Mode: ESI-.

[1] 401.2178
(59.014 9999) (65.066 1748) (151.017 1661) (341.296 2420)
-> Ion formula C20H33O8-; adduct and structure open. RT 3.6 min. Collision energy 30.

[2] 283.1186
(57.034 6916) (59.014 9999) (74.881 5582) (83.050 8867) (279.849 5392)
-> Fragments: 83.050 C5H7O-, 59.014 C2H3O2-, 57.034 C3H5O-. Ion formula C14H19O6-; adduct and structure open. RT 3.7 min. Collision energy 30.

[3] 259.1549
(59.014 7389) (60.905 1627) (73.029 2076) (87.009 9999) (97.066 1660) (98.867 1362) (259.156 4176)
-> Main product ions: 87.009 C3H3O3-, 59.014 C2H3O2-. Ion formula C13H23O5-; adduct and structure open. RT 3.6 min. Collision energy 30.

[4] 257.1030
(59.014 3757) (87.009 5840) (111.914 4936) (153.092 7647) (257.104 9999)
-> Fragment formulas: 153.092 C9H13O2-, 87.009 C3H3O3-, 59.014 C2H3O2-. Ion formula C12H17O6-; adduct and structure open. RT 3.7 min. Collision energy 30.
Candidates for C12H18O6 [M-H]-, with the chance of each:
- 1-ethenoxycarbonyloxyhexyl ethenyl carbonate, C=COC(=O)OC(CCCCC)OC(=O)OC=C (9%)
- 3,5-diacetyloxy-4-methylcyclohexane-1-carboxylic acid, CC(=O)OC1CC(C(=O)O)CC(OC(C)=O)C1C (6%)
- 6-acetyloxy-2-ethoxycarbonyl-2-methylhex-3-enoic acid, CCOC(=O)C(C)(C=CCCOC(C)=O)C(=O)O (3%)
- something else (82%)

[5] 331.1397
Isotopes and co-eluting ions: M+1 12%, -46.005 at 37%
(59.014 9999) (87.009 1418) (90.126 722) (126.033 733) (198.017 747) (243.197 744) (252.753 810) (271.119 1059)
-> Main product ions: 271.119 C13H19O6-, 87.009 C3H3O3-, 59.014 C2H3O2-. Ion formula C15H23O8-; adduct and structure open. RT 3.7 min. Collision energy 30.

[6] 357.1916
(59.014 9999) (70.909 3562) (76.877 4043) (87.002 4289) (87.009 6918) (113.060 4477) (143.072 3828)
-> Peaks explained: 113.060 C6H9O2-, 87.009 C3H3O3-, 59.014 C2H3O2-. Ion formula C18H29O7-; adduct and structure open. RT 3.6 min. Collision energy 30.

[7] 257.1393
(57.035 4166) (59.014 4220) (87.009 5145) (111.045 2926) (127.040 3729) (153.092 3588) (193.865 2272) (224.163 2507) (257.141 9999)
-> Main product ions: 153.092 C9H13O2-, 127.040 C6H7O3-, 111.045 C6H7O2-, 87.009 C3H3O3-, 59.014 C2H3O2-, 57.035 C3H5O-. Ion formula C13H21O5-; adduct and structure open. RT 3.6 min. Collision energy 30.

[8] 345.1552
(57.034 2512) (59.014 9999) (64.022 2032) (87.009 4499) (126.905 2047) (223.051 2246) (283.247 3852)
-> Main product ions: 87.009 C3H3O3-, 59.014 C2H3O2-, 57.034 C3H5O-. Ion formula C16H25O8-; adduct and structure open. RT 3.7 min. Collision energy 30.

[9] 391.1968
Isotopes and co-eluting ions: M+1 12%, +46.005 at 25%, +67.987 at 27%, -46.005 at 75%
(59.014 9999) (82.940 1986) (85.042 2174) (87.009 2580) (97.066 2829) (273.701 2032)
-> Main product ions: 97.066 C6H9O-, 87.009 C3H3O3-, 59.014 C2H3O2-. Ion formula C18H31O9-; adduct and structure open. RT 3.7 min. Collision energy 30.

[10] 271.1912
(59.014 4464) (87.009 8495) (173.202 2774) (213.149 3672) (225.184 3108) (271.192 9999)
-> Peaks explained: 213.149 C12H21O3-, 87.009 C3H3O3-, 59.014 C2H3O2-. Ion formula C15H27O4-; adduct and structure open. RT 3.7 min. Collision energy 30.

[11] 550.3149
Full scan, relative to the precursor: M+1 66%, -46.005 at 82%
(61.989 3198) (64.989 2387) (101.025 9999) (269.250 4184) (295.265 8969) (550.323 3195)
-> Not annotated. RT 3.7 min. Collision energy 30.

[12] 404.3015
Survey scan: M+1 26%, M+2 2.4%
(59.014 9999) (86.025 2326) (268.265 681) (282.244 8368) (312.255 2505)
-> Ion formula C21H42NO6-; adduct and structure open. This ion alone may not settle the call. RT 3.7 min. Collision energy 30.

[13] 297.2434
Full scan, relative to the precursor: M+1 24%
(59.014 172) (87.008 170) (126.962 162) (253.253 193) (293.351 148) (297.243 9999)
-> Ion formula C18H33O3-; adduct and structure open. RT 3.6 min. Collision energy 30.
Candidates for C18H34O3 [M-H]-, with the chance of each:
- 3-pentadecyloxirane-2-carboxylic acid, CCCCCCCCCCCCCCCC1OC1C(=O)O (26%)
- 3-oxooctadecanoic acid, CCCCCCCCCCCCCCCC(=O)CC(=O)O (8%)
- something else (66%)

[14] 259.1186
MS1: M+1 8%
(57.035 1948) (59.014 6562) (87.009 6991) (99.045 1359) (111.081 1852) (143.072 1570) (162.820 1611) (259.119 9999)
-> Main product ions: 87.009 C3H3O3-, 59.014 C2H3O2-. Ion formula C12H19O6-; adduct and structure open. RT 3.7 min. Collision energy 30.

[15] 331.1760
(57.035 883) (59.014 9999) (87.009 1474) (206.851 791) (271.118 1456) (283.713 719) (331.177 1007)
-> Ion formula C16H27O7-; adduct and structure open. RT 3.7 min. Collision energy 30.

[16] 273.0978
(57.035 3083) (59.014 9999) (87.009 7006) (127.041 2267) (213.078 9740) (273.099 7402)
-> Peaks explained: 213.078 C10H13O5-, 87.009 C3H3O3-, 59.014 C2H3O2-, 57.035 C3H5O-. Ion formula C12H17O7-; adduct and structure open. RT 3.6 min. Collision energy 30.

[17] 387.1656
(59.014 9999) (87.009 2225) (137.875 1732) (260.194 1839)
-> Fragment formulas: 87.009 C3H3O3-, 59.014 C2H3O2-. Ion formula C18H27O9-; adduct and structure open. RT 3.7 min. Collision energy 30.

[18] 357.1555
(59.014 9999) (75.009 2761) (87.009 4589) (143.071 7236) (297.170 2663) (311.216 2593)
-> Fragment formulas: 143.071 C7H11O3-, 59.014 C2H3O2-. Ion formula C17H25O8-; adduct and structure open. RT 3.7 min. Collision energy 30.

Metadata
Species: Caenorhabditis elegans
Acquired on: Thermo Orbitrap ID-X Tribrid
This injection: material: whole worms (day 1 adults); method: negative mode lipidomics, C18; medium: NGM plates with OP50, 51 mM NaCl; time: day 1 adult; genotype: osm-8(dr170) mutant; chromatography: Reversed phase; Thermo Accucore Vanquish C18+ UHPLC (100 x 2.1mm, 1.5um)
Project: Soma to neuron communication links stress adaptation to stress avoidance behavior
